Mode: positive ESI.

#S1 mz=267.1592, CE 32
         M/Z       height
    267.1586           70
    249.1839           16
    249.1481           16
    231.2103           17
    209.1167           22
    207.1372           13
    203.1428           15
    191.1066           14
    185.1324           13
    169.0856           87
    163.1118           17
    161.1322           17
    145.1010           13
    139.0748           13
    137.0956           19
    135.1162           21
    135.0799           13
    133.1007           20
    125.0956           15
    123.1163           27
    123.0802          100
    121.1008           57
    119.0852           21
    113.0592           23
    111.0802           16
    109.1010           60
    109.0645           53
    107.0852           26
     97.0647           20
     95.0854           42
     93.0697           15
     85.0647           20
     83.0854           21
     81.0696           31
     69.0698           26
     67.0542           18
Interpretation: Ion formula C15H23O4+; adduct and structure open. It comes off at 183 s.
Peak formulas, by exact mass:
67.0542 = C5H7+
69.0698 = C5H9+
81.0696 = C6H9+
83.0854 = C6H11+
85.0647 = C5H9O+
93.0697 = C7H9+
95.0854 = C7H11+
97.0647 = C6H9O+
107.0852 = C8H11+
109.0645 = C7H9O+
109.1010 = C8H13+
111.0802 = C7H11O+
113.0592 = C6H9O2+
119.0852 = C9H11+
125.0956 = C8H13O+
133.1007 = C10H13+
135.0799 = C9H11O+
135.1162 = C10H15+
137.0956 = C9H13O+
139.0748 = C8H11O2+
145.1010 = C11H13+
161.1322 = C12H17+
163.1118 = C11H15O+
169.0856 = C9H13O3+
185.1324 = C14H17+
191.1066 = C12H15O2+
203.1428 = C14H19O+
207.1372 = C13H19O2+
209.1167 = C12H17O3+
249.1481 = C15H21O3+
267.1586 = precursor

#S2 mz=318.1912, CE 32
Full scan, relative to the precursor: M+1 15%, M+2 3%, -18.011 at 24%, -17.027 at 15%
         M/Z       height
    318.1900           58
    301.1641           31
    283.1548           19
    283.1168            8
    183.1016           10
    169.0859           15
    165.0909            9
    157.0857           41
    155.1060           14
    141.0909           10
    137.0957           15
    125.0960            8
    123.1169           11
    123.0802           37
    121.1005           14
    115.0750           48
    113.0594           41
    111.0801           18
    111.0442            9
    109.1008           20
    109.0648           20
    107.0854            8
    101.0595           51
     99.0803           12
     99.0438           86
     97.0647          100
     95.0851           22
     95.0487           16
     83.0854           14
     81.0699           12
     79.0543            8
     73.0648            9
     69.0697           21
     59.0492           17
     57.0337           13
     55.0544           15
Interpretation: Ion formula C15H28NO6+; adduct and structure open. It comes off at 184 s.
Peak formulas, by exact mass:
55.0544 = C4H7+
57.0337 = C3H5O+
59.0492 = C3H7O+
69.0697 = C5H9+
73.0648 = C4H9O+
79.0543 = C6H7+
81.0699 = C6H9+
83.0854 = C6H11+
95.0487 = C6H7O+
95.0851 = C7H11+
97.0647 = C6H9O+
99.0438 = C5H7O2+
99.0803 = C6H11O+
101.0595 = C5H9O2+
107.0854 = C8H11+
109.0648 = C7H9O+
109.1008 = C8H13+
111.0442 = C6H7O2+
111.0801 = C7H11O+
113.0594 = C6H9O2+
115.0750 = C6H11O2+
125.0960 = C8H13O+
137.0957 = C9H13O+
141.0909 = C8H13O2+
155.1060 = C9H15O2+
157.0857 = C8H13O3+
165.0909 = C10H13O2+
169.0859 = C9H13O3+
183.1016 = C10H15O3+
283.1548 = C15H23O5+
301.1641 = C15H25O6+
318.1900 = precursor

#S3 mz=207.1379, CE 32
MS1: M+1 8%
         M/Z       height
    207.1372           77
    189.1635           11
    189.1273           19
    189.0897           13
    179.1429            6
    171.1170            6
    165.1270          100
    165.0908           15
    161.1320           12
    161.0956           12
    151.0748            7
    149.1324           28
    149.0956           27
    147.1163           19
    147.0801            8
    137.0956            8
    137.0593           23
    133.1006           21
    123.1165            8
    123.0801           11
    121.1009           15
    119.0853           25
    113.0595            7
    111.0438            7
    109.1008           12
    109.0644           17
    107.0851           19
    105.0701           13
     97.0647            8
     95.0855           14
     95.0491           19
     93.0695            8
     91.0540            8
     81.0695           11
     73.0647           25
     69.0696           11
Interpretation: Ion formula C13H19O2+; adduct and structure open. It comes off at 185 s.
Chance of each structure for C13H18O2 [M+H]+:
4-Oxo-b-ionone, CC(=O)C=CC1=C(C)C(=O)CCC1(C)C, p=0.11
3,5,5-trimethyl-4-[(E)-3-oxobut-1-enyl]cyclohex-2-en-1-one, CC(=O)C=CC1C(C)=CC(=O)CC1(C)C, p=0.06
something else, p=0.83
Peak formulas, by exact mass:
69.0696 = C5H9+
73.0647 = C4H9O+
81.0695 = C6H9+
91.0540 = C7H7+
93.0695 = C7H9+
95.0491 = C6H7O+
95.0855 = C7H11+
97.0647 = C6H9O+
105.0701 = C8H9+
107.0851 = C8H11+
109.0644 = C7H9O+
109.1008 = C8H13+
111.0438 = C6H7O2+
113.0595 = C6H9O2+
119.0853 = C9H11+
133.1006 = C10H13+
137.0593 = C8H9O2+
137.0956 = C9H13O+
147.0801 = C10H11O+
147.1163 = C11H15+
149.0956 = C10H13O+
149.1324 = C11H17+
151.0748 = C9H11O2+
161.0956 = C11H13O+
161.1320 = C12H17+
165.0908 = C10H13O2+
165.1270 = C11H17O+
171.1170 = C13H15+
179.1429 = C12H19O+
189.1273 = C13H17O+
207.1372 = precursor

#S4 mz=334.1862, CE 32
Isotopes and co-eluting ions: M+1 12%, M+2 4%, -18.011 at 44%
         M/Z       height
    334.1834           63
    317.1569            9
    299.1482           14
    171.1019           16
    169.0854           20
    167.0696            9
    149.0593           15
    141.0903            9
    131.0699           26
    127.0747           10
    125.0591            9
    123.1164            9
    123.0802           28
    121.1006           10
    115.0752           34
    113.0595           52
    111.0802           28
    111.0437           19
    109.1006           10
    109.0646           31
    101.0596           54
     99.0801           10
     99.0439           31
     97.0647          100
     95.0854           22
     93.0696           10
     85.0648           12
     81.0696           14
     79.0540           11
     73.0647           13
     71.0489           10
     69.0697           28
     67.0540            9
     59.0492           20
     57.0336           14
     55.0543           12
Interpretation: Ion C15H28NO7+, likely [M+NH4]+ of C15H24O7; structure open. It comes off at 185 s.
Peak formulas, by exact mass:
55.0543 = C4H7+
57.0336 = C3H5O+
59.0492 = C3H7O+
67.0540 = C5H7+
69.0697 = C5H9+
71.0489 = C4H7O+
73.0647 = C4H9O+
79.0540 = C6H7+
81.0696 = C6H9+
85.0648 = C5H9O+
93.0696 = C7H9+
95.0854 = C7H11+
97.0647 = C6H9O+
99.0439 = C5H7O2+
99.0801 = C6H11O+
101.0596 = C5H9O2+
109.0646 = C7H9O+
109.1006 = C8H13+
111.0437 = C6H7O2+
111.0802 = C7H11O+
113.0595 = C6H9O2+
115.0752 = C6H11O2+
125.0591 = C7H9O2+
127.0747 = C7H11O2+
131.0699 = C6H11O3+
141.0903 = C8H13O2+
149.0593 = C9H9O2+
167.0696 = C9H11O3+
169.0854 = C9H13O3+
171.1019 = C9H15O3+
299.1482 = C15H23O6+
317.1569 = C15H25O7+
334.1834 = precursor

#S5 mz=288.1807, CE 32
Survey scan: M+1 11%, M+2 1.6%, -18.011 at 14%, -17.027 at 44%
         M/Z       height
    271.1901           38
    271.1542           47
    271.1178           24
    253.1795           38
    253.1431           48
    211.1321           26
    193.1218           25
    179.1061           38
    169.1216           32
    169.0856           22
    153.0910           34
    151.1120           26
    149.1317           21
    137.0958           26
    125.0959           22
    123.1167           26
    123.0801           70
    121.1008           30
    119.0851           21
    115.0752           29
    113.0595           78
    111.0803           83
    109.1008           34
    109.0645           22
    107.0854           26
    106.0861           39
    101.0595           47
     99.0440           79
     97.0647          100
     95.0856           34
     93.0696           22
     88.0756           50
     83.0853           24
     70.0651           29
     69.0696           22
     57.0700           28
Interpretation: Ion formula C14H26NO5+; adduct and structure open. It comes off at 185 s.
Peak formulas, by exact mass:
57.0700 = C4H9+
69.0696 = C5H9+
83.0853 = C6H11+
93.0696 = C7H9+
95.0856 = C7H11+
97.0647 = C6H9O+
99.0440 = C5H7O2+
101.0595 = C5H9O2+
107.0854 = C8H11+
109.0645 = C7H9O+
109.1008 = C8H13+
111.0803 = C7H11O+
113.0595 = C6H9O2+
115.0752 = C6H11O2+
119.0851 = C9H11+
125.0959 = C8H13O+
137.0958 = C9H13O+
149.1317 = C11H17+
151.1120 = C10H15O+
153.0910 = C9H13O2+
169.0856 = C9H13O3+
169.1216 = C10H17O2+
179.1061 = C11H15O2+
193.1218 = C12H17O2+
211.1321 = C12H19O3+
253.1431 = C14H21O4+
271.1542 = C14H23O5+

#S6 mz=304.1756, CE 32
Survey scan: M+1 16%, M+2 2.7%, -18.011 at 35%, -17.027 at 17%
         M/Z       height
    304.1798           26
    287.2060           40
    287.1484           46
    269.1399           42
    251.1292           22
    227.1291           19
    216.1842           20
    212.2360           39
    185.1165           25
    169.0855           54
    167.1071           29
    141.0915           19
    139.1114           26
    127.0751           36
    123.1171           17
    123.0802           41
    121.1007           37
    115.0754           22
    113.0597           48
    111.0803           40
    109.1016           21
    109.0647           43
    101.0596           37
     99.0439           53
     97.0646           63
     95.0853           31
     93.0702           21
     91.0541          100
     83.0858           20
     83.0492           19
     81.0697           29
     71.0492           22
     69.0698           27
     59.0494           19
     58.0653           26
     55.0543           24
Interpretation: Ion formula probably C14H26NO6+. It comes off at 185 s.
Peak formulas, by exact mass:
55.0543 = C4H7+
59.0494 = C3H7O+
69.0698 = C5H9+
71.0492 = C4H7O+
81.0697 = C6H9+
83.0492 = C5H7O+
83.0858 = C6H11+
91.0541 = C7H7+
93.0702 = C7H9+
95.0853 = C7H11+
97.0646 = C6H9O+
99.0439 = C5H7O2+
101.0596 = C5H9O2+
109.0647 = C7H9O+
109.1016 = C8H13+
111.0803 = C7H11O+
113.0597 = C6H9O2+
115.0754 = C6H11O2+
127.0751 = C7H11O2+
139.1114 = C9H15O+
141.0915 = C8H13O2+
167.1071 = C10H15O2+
169.0855 = C9H13O3+
185.1165 = C10H17O3+
287.1484 = C14H23O6+

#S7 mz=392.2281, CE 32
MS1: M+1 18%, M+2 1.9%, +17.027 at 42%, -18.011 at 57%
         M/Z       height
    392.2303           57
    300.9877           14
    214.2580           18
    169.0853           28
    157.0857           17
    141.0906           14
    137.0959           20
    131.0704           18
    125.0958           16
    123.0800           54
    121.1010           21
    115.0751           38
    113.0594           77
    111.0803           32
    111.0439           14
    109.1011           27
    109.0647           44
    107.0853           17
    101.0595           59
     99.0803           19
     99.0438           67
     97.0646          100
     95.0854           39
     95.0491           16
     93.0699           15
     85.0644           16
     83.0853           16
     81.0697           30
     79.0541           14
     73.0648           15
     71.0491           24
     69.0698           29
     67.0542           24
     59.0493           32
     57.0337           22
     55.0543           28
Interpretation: Ion C18H34NO8+, likely [M+NH4]+ of C18H30O8; structure open. It comes off at 186 s.
Peak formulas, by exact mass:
55.0543 = C4H7+
57.0337 = C3H5O+
59.0493 = C3H7O+
67.0542 = C5H7+
69.0698 = C5H9+
71.0491 = C4H7O+
73.0648 = C4H9O+
79.0541 = C6H7+
81.0697 = C6H9+
83.0853 = C6H11+
85.0644 = C5H9O+
93.0699 = C7H9+
95.0491 = C6H7O+
95.0854 = C7H11+
97.0646 = C6H9O+
99.0438 = C5H7O2+
99.0803 = C6H11O+
101.0595 = C5H9O2+
107.0853 = C8H11+
109.0647 = C7H9O+
109.1011 = C8H13+
111.0439 = C6H7O2+
111.0803 = C7H11O+
113.0594 = C6H9O2+
115.0751 = C6H11O2+
125.0958 = C8H13O+
131.0704 = C6H11O3+
137.0959 = C9H13O+
141.0906 = C8H13O2+
157.0857 = C8H13O3+
169.0853 = C9H13O3+
392.2303 = precursor

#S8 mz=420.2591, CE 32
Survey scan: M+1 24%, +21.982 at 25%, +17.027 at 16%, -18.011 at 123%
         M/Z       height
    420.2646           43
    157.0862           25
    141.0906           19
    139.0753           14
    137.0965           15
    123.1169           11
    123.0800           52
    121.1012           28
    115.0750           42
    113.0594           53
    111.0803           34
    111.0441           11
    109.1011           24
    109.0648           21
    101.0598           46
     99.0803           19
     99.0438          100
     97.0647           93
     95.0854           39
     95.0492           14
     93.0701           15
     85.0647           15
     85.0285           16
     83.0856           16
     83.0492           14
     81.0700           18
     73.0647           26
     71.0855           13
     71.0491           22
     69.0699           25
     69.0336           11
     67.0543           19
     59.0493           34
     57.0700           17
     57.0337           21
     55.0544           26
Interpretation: Ion C20H38NO8+, likely [M+NH4]+ of C20H34O8; structure open. It comes off at 186 s.
Peak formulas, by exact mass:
55.0544 = C4H7+
57.0337 = C3H5O+
57.0700 = C4H9+
59.0493 = C3H7O+
67.0543 = C5H7+
69.0336 = C4H5O+
69.0699 = C5H9+
71.0491 = C4H7O+
71.0855 = C5H11+
73.0647 = C4H9O+
81.0700 = C6H9+
83.0492 = C5H7O+
83.0856 = C6H11+
85.0285 = C4H5O2+
85.0647 = C5H9O+
93.0701 = C7H9+
95.0492 = C6H7O+
95.0854 = C7H11+
97.0647 = C6H9O+
99.0438 = C5H7O2+
99.0803 = C6H11O+
101.0598 = C5H9O2+
109.0648 = C7H9O+
109.1011 = C8H13+
111.0441 = C6H7O2+
111.0803 = C7H11O+
113.0594 = C6H9O2+
115.0750 = C6H11O2+
137.0965 = C9H13O+
139.0753 = C8H11O2+
141.0906 = C8H13O2+
157.0862 = C8H13O3+

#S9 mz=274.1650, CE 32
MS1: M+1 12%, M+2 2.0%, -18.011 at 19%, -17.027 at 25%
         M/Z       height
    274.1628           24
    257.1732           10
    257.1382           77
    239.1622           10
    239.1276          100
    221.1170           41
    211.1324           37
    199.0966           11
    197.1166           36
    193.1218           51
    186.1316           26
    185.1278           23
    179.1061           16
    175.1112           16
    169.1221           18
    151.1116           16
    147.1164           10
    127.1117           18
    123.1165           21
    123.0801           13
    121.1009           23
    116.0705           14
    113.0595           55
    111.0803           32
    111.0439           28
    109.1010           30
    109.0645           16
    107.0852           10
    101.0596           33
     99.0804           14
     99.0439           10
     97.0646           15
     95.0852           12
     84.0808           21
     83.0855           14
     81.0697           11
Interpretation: Ion formula C13H24NO5+; adduct and structure open. It comes off at 186 s.
Peak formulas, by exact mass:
81.0697 = C6H9+
83.0855 = C6H11+
95.0852 = C7H11+
97.0646 = C6H9O+
99.0439 = C5H7O2+
99.0804 = C6H11O+
101.0596 = C5H9O2+
107.0852 = C8H11+
109.0645 = C7H9O+
109.1010 = C8H13+
111.0439 = C6H7O2+
111.0803 = C7H11O+
113.0595 = C6H9O2+
127.1117 = C8H15O+
147.1164 = C11H15+
151.1116 = C10H15O+
169.1221 = C10H17O2+
175.1112 = C12H15O+
179.1061 = C11H15O2+
193.1218 = C12H17O2+
197.1166 = C11H17O3+
199.0966 = C10H15O4+
211.1324 = C12H19O3+
221.1170 = C13H17O3+
239.1276 = C13H19O4+
257.1382 = C13H21O5+
274.1628 = precursor

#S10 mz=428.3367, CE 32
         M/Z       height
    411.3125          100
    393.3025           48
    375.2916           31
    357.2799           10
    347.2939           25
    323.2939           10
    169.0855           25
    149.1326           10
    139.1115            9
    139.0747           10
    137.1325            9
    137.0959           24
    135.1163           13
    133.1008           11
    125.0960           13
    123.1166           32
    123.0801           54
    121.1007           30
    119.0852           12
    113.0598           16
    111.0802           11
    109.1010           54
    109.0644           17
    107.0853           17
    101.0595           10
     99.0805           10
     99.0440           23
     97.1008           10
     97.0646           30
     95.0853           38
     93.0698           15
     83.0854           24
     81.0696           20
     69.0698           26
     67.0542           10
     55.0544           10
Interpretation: Ion C24H46NO5+, likely [M+NH4]+ of C24H42O5; structure open. It comes off at 187 s.
Peak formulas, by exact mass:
55.0544 = C4H7+
67.0542 = C5H7+
69.0698 = C5H9+
81.0696 = C6H9+
83.0854 = C6H11+
93.0698 = C7H9+
95.0853 = C7H11+
97.0646 = C6H9O+
97.1008 = C7H13+
99.0440 = C5H7O2+
99.0805 = C6H11O+
101.0595 = C5H9O2+
107.0853 = C8H11+
109.0644 = C7H9O+
109.1010 = C8H13+
111.0802 = C7H11O+
113.0598 = C6H9O2+
119.0852 = C9H11+
125.0960 = C8H13O+
133.1008 = C10H13+
135.1163 = C10H15+
137.0959 = C9H13O+
137.1325 = C10H17+
139.0747 = C8H11O2+
139.1115 = C9H15O+
149.1326 = C11H17+
169.0855 = C9H13O3+
323.2939 = C21H39O2+
347.2939 = C23H39O2+
357.2799 = C24H37O2+
411.3125 = C24H43O5+

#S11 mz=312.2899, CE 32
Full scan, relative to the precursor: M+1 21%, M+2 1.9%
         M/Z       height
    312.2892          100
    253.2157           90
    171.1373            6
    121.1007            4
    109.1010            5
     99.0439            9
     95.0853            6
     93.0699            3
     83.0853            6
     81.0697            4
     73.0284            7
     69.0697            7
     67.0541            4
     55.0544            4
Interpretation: Ion C19H38NO2+, likely [M]+ of C19H38NO2; structure open. It comes off at 187 s.
Peak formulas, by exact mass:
67.0541 = C5H7+
69.0697 = C5H9+
73.0284 = C3H5O2+
81.0697 = C6H9+
83.0853 = C6H11+
95.0853 = C7H11+
99.0439 = C5H7O2+
109.1010 = C8H13+
171.1373 = C10H19O2+
253.2157 = C16H29O2+
312.2892 = precursor

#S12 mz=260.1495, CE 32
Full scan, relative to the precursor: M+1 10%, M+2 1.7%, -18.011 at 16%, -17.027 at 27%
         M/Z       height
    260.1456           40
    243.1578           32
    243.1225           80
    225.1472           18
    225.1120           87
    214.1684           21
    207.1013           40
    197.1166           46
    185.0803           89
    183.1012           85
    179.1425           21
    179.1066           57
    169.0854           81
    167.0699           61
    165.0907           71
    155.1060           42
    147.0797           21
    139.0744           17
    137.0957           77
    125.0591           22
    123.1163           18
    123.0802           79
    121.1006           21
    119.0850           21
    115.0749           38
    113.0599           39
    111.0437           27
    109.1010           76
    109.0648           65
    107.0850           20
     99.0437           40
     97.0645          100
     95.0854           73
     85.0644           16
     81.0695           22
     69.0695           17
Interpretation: Ion formula C12H22NO5+; adduct and structure open. It comes off at 188 s.
Peak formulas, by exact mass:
69.0695 = C5H9+
81.0695 = C6H9+
85.0644 = C5H9O+
95.0854 = C7H11+
97.0645 = C6H9O+
99.0437 = C5H7O2+
107.0850 = C8H11+
109.0648 = C7H9O+
109.1010 = C8H13+
111.0437 = C6H7O2+
113.0599 = C6H9O2+
115.0749 = C6H11O2+
119.0850 = C9H11+
125.0591 = C7H9O2+
137.0957 = C9H13O+
139.0744 = C8H11O2+
147.0797 = C10H11O+
155.1060 = C9H15O2+
165.0907 = C10H13O2+
167.0699 = C9H11O3+
169.0854 = C9H13O3+
179.1066 = C11H15O2+
183.1012 = C10H15O3+
185.0803 = C9H13O4+
197.1166 = C11H17O3+
207.1013 = C12H15O3+
225.1120 = C12H17O4+
243.1225 = C12H19O5+

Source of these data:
Organism: Mus musculus
MS platform: Thermo Q Exactive HF hybrid Orbitrap
Medium: standard chow diet
Material: liver
Data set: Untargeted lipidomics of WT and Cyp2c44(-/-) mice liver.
